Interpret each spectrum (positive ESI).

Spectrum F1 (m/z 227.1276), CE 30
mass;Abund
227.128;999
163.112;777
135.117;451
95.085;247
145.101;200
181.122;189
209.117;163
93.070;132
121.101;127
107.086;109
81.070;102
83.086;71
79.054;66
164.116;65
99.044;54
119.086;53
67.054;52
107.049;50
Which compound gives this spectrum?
Ion formula C12H19O4+; adduct and structure open. Estimated probability 1.00. It comes off at 3.4 min.
Peak assignments: m/z 227.128 C12H19O4+ (precursor); m/z 209.117 C12H17O3+; m/z 181.122 C11H17O2+; m/z 163.112 C11H15O+; m/z 145.101 C11H13+; m/z 135.117 C10H15+; m/z 121.101 C9H13+; m/z 119.086 C9H11+; m/z 107.086 C8H11+; m/z 107.049 C7H7O+; m/z 99.044 C5H7O2+; m/z 95.085 C7H11+; m/z 93.070 C7H9+; m/z 83.086 C6H11+; m/z 81.070 C6H9+; m/z 79.054 C6H7+; m/z 67.054 C5H7+

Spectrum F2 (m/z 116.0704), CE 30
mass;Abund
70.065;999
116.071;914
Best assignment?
Best structure, with high confidence: Proline, O=C(O)C1CCCN1 (C5H9NO2, [M+H]+). Likely class: Carboxylic acids and derivatives. Estimated probability 0.92. It comes off at 3.5 min.
Peak assignments: m/z 116.071 C5H10NO2+ (precursor); m/z 70.065 C4H8N+ pyrrolinium (proline/pyrrolidine immonium)
Ranked candidates for C5H9NO2 [M+H]+: Proline, O=C(O)C1CCCN1: 0.92; none of these: 0.08

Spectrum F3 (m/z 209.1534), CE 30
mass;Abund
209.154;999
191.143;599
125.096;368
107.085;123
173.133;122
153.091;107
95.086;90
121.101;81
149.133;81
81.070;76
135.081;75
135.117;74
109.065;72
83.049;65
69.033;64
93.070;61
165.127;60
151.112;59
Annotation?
Ion formula C13H21O2+; adduct and structure open. Estimated probability 1.00. It comes off at 3.5 min.
Peak assignments: m/z 209.154 C13H21O2+ (precursor); m/z 191.143 C13H19O+; m/z 173.133 C13H17+; m/z 165.127 C11H17O+; m/z 153.091 C9H13O2+; m/z 151.112 C10H15O+; m/z 149.133 C11H17+; m/z 135.117 C10H15+; m/z 135.081 C9H11O+; m/z 125.096 C8H13O+; m/z 121.101 C9H13+; m/z 109.065 C7H9O+; m/z 107.085 C8H11+; m/z 95.086 C7H11+; m/z 93.070 C7H9+; m/z 83.049 C5H7O+; m/z 81.070 C6H9+; m/z 69.033 C4H5O+

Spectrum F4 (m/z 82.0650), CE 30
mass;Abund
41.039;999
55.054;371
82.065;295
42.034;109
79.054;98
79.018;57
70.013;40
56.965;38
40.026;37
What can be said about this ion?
Ion formula C5H8N+; adduct and structure open. Estimated probability 0.99. It comes off at 3.5 min.
Peak assignments: m/z 82.065 C5H8N+ (precursor); m/z 55.054 C4H7+; m/z 42.034 C2H4N+; m/z 41.039 C3H5+

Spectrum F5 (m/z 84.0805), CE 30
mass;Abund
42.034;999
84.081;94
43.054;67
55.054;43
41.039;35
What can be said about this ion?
Ion formula C5H10N+; adduct and structure open. Likely class: Organonitrogen compounds. Estimated probability 0.99. It comes off at 3.5 min.
Peak assignments: m/z 84.081 C5H10N+ (precursor); m/z 55.054 C4H7+; m/z 43.054 C3H7+; m/z 42.034 C2H4N+

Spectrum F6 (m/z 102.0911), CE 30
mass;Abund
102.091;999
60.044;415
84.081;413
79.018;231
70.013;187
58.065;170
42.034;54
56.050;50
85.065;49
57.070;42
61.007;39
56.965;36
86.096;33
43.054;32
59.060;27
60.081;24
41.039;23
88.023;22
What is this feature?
Ion formula C5H12NO+; adduct and structure open. Estimated probability 0.98. It comes off at 3.5 min.
Peak assignments: m/z 102.091 C5H12NO+ (precursor); m/z 85.065 C5H9O+; m/z 84.081 C5H10N+; m/z 60.081 C3H10N+; m/z 60.044 C2H6NO+; m/z 58.065 C3H8N+; m/z 57.070 C4H9+; m/z 56.050 C3H6N+; m/z 43.054 C3H7+; m/z 42.034 C2H4N+; m/z 41.039 C3H5+

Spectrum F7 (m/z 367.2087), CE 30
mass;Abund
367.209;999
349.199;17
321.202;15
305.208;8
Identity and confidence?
Ion C18H32NaO6+, likely [M+Na]+ of C18H32O6; structure open. Estimated probability 0.99. It comes off at 3.5 min.
Peak assignments: m/z 367.209 C18H32NaO6+ (precursor); m/z 349.199 C18H30NaO5+; m/z 305.208 C17H30NaO3+

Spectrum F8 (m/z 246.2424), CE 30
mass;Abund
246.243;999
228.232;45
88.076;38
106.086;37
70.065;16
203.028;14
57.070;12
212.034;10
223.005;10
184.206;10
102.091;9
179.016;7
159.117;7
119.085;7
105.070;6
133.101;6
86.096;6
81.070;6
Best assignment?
Ion formula C14H32NO2+; adduct and structure open. Estimated probability 1.00. It comes off at 3.5 min.
Peak assignments: m/z 246.243 C14H32NO2+ (precursor); m/z 228.232 C14H30NO+; m/z 184.206 C12H26N+; m/z 81.070 C6H9+; m/z 57.070 C4H9+

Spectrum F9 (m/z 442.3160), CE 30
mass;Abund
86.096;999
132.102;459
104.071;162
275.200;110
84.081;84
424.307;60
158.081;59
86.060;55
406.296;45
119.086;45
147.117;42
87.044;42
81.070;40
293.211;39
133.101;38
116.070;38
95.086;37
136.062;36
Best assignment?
Ion C24H44NO6+, likely [M+H]+ of C24H43NO6; structure open. Likely class: Carboxylic acids and derivatives. Estimated probability 0.95. It comes off at 3.5 min.
Peak assignments: m/z 424.307 C24H42NO5+; m/z 406.296 C24H40NO4+; m/z 158.081 C7H12NO3+; m/z 147.117 C11H15+; m/z 132.102 C6H14NO2+; m/z 119.086 C9H11+; m/z 104.071 C4H10NO2+; m/z 87.044 C4H7O2+; m/z 86.096 C5H12N+; m/z 86.060 C4H8NO+; m/z 84.081 C5H10N+; m/z 81.070 C6H9+

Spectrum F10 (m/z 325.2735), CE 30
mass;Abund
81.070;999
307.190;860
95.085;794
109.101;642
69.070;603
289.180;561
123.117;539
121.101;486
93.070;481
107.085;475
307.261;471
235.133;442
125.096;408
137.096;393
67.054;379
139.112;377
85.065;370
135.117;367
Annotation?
Ion formula C20H37O3+; adduct and structure open. Estimated probability 0.99. It comes off at 3.5 min.
Peak assignments: m/z 139.112 C9H15O+; m/z 137.096 C9H13O+; m/z 135.117 C10H15+; m/z 125.096 C8H13O+; m/z 123.117 C9H15+; m/z 121.101 C9H13+; m/z 109.101 C8H13+; m/z 107.085 C8H11+; m/z 95.085 C7H11+; m/z 93.070 C7H9+; m/z 85.065 C5H9O+; m/z 81.070 C6H9+; m/z 69.070 C5H9+; m/z 67.054 C5H7+

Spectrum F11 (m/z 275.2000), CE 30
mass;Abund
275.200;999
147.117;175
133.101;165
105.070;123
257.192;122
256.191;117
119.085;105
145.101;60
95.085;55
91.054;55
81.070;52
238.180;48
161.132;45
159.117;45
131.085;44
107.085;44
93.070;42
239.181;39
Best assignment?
Ion formula C18H27O2+; adduct and structure open. Likely class: Fatty Acyls. Estimated probability 1.00. It comes off at 3.6 min.
Peak assignments: m/z 275.200 C18H27O2+ (precursor); m/z 161.132 C12H17+; m/z 159.117 C12H15+; m/z 147.117 C11H15+; m/z 145.101 C11H13+; m/z 133.101 C10H13+; m/z 131.085 C10H11+; m/z 119.085 C9H11+; m/z 107.085 C8H11+; m/z 105.070 C8H9+; m/z 95.085 C7H11+; m/z 93.070 C7H9+; m/z 91.054 C7H7+; m/z 81.070 C6H9+

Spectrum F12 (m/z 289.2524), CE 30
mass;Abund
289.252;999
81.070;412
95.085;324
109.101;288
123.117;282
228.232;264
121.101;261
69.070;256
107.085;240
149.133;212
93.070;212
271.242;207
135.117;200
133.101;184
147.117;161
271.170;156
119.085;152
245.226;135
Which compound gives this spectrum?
Ion formula C20H33O+; adduct and structure open. Estimated probability 1.00. It comes off at 3.6 min.
Peak assignments: m/z 289.252 C20H33O+ (precursor); m/z 271.242 C20H31+; m/z 245.226 C18H29+; m/z 149.133 C11H17+; m/z 147.117 C11H15+; m/z 135.117 C10H15+; m/z 133.101 C10H13+; m/z 123.117 C9H15+; m/z 121.101 C9H13+; m/z 119.085 C9H11+; m/z 109.101 C8H13+; m/z 107.085 C8H11+; m/z 95.085 C7H11+; m/z 93.070 C7H9+; m/z 81.070 C6H9+; m/z 69.070 C5H9+

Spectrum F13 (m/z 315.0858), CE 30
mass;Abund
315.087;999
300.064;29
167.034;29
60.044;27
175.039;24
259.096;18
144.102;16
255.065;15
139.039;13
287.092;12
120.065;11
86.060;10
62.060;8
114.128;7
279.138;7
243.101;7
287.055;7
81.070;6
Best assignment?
Ion C17H15O6+, likely [M+H]+ of C17H14O6; structure open. Estimated probability 0.97. It comes off at 3.6 min.
Peak assignments: m/z 315.087 C17H15O6+ (precursor); m/z 300.064 C16H12O6+•; m/z 287.092 C16H15O5+; m/z 287.055 C15H11O6+; m/z 259.096 C15H15O4+; m/z 255.065 C15H11O4+; m/z 243.101 C15H15O3+; m/z 175.039 C10H7O3+; m/z 167.034 C8H7O4+; m/z 139.039 C7H7O3+; m/z 81.070 C6H9+

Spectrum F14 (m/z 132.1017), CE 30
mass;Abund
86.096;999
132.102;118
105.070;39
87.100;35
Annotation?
Ion formula C6H14NO2+; adduct and structure open. Likely class: Carboxylic acids and derivatives. Estimated probability 1.00. It comes off at 3.6 min.
Peak assignments: m/z 132.102 C6H14NO2+ (precursor); m/z 86.096 C5H12N+

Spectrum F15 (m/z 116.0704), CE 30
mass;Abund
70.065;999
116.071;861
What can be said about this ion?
Best structure, with high confidence: Proline, O=C(O)C1CCCN1 (C5H9NO2, [M+H]+). Likely class: Carboxylic acids and derivatives. Estimated probability 0.92. It comes off at 3.6 min.
Peak assignments: m/z 116.071 C5H10NO2+ (precursor); m/z 70.065 C4H8N+ pyrrolinium (proline/pyrrolidine immonium)
Ranked candidates for C5H9NO2 [M+H]+: Proline, O=C(O)C1CCCN1: 0.92; none of these: 0.08

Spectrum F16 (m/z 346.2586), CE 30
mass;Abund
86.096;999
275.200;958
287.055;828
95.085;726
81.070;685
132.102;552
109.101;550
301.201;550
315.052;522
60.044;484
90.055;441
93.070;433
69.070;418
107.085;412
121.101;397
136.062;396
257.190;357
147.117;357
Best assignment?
Ion formula C18H36NO5+; adduct and structure open. Estimated probability 0.99. It comes off at 3.6 min.
Peak assignments: m/z 301.201 C16H29O5+; m/z 275.200 C18H27O2+; m/z 257.190 C18H25O+; m/z 147.117 C11H15+; m/z 121.101 C9H13+; m/z 109.101 C8H13+; m/z 107.085 C8H11+; m/z 95.085 C7H11+; m/z 93.070 C7H9+; m/z 81.070 C6H9+; m/z 69.070 C5H9+

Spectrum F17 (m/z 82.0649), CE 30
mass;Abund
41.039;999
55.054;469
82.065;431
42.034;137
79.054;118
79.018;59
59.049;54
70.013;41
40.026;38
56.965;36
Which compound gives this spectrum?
Ion formula C5H8N+; adduct and structure open. Estimated probability 0.99. It comes off at 3.6 min.
Peak assignments: m/z 82.065 C5H8N+ (precursor); m/z 55.054 C4H7+; m/z 42.034 C2H4N+; m/z 41.039 C3H5+

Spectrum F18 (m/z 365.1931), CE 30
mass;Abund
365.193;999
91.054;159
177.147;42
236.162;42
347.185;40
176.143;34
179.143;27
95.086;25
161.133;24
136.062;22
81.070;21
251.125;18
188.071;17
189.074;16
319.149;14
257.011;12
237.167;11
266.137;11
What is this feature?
Ion C18H30NaO6+, likely [M+Na]+ of C18H30O6; structure open. Estimated probability 0.96. It comes off at 3.6 min.
Peak assignments: m/z 365.193 C18H30NaO6+ (precursor); m/z 251.125 C12H20NaO4+; m/z 189.074 C6H14NaO5+; m/z 179.143 C12H19O+; m/z 161.133 C12H17+; m/z 95.086 C7H11+; m/z 91.054 C7H7+; m/z 81.070 C6H9+

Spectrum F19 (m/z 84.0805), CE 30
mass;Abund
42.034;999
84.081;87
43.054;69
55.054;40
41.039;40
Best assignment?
Ion formula C5H10N+; adduct and structure open. Estimated probability 0.99. It comes off at 3.6 min.
Peak assignments: m/z 84.081 C5H10N+ (precursor); m/z 43.054 C3H7+; m/z 42.034 C2H4N+

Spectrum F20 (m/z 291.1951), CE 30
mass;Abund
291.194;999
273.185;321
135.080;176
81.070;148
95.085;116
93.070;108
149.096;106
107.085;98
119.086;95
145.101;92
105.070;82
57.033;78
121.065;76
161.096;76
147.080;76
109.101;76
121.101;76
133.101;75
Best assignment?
Ion formula C18H27O3+; adduct and structure open. Possibly formed in the source. Estimated probability 1.00. It comes off at 3.6 min.
Peak assignments: m/z 291.194 C18H27O3+ (precursor); m/z 273.185 C18H25O2+; m/z 161.096 C11H13O+; m/z 149.096 C10H13O+; m/z 147.080 C10H11O+; m/z 145.101 C11H13+; m/z 135.080 C9H11O+; m/z 133.101 C10H13+; m/z 121.101 C9H13+; m/z 121.065 C8H9O+; m/z 119.086 C9H11+; m/z 109.101 C8H13+; m/z 107.085 C8H11+; m/z 105.070 C8H9+; m/z 95.085 C7H11+; m/z 93.070 C7H9+; m/z 81.070 C6H9+; m/z 57.033 C3H5O+

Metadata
Organism: Medicago sativa (alfalfa silage)
Mass spectrometer: Thermo Orbitrap Exploris 120
Run details: method: positive mode; treatment: Lactiplantibacillus plantarum BX62 inoculation; material: alfalfa silage; chromatography: Reversed phase; Phenomenex Kinetex HILIC (50 x 2.1 mm, 2.6 μm); sample source: BX62 Silage
Data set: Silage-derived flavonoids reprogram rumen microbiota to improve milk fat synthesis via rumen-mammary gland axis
